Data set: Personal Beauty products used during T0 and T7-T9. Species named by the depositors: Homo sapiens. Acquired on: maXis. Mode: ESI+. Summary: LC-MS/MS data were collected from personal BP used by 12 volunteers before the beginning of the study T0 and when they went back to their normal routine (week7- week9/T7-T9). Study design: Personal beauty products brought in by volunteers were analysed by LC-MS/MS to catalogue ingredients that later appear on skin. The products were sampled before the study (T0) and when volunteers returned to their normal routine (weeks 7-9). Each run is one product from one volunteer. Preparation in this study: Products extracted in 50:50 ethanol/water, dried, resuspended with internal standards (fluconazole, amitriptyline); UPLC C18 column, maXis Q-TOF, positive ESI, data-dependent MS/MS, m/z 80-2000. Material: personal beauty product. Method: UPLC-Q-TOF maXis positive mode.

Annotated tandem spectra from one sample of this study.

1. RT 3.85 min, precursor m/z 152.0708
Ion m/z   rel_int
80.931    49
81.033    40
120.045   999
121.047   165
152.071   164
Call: Ion formula C8H10NO2+; adduct and structure open.
Peaks: 152.071 = precursor; 120.045 = C7H6NO+ (CH4O lost); 81.033 = C5H5O+ (C3H5NO lost)

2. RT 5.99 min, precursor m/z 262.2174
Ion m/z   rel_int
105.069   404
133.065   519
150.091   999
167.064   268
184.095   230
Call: Likely formula C17H27NO ([M+H]+, ion C17H28NO+).
Chance of each structure for C17H27NO [M+H]+: 4-ethyl-N-(2-ethylhexyl)benzamide, CCCCC(CC)CNC(=O)c1ccc(CC)cc1 26%; none of these 74%
Peaks: 150.091 = C9H12NO+; 133.065 = C9H9O+; 105.069 = C8H9+

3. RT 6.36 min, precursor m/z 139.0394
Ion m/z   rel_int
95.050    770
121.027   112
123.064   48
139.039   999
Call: Ion formula C7H7O3+; adduct and structure open.
Chance of each structure for C7H6O3 [M+H]+: 4-Hydroxybenzoic acid, O=C(O)c1ccc(O)cc1 13%; 3-hydroxybenzoic acid, O=C(O)c1cccc(O)c1 6%; 1,3-dioxaspiro[3.5]nona-6,7-dien-2-one, O=C1OC2(CC=C=CC2)O1 3%; none of these 78%
Peaks: 139.039 = precursor; 95.050 = C6H7O+ (CO2 lost)

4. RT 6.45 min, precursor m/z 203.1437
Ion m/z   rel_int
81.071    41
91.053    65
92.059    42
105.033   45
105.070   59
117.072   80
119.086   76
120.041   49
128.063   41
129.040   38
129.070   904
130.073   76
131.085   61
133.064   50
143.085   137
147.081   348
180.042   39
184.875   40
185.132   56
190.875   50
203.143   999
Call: Ion formula C14H19O+; adduct and structure open.
Peaks: 203.143 = precursor; 185.132 = C14H17+ (H2O lost); 147.081 = C10H11O+ (C4H8 lost); 143.085 = C11H11+ (C3H8O lost); 133.064 = C9H9O+ (C5H10 lost); 131.085 = C10H11+ (C4H8O lost); 129.070 = C10H9+ (C4H10O lost); 119.086 = C9H11+ (C5H8O lost); 105.070 = C8H9+ (C6H10O lost); 105.033 = C7H5O+ (C7H14 lost); 91.053 = C7H7+; 81.071 = C6H9+
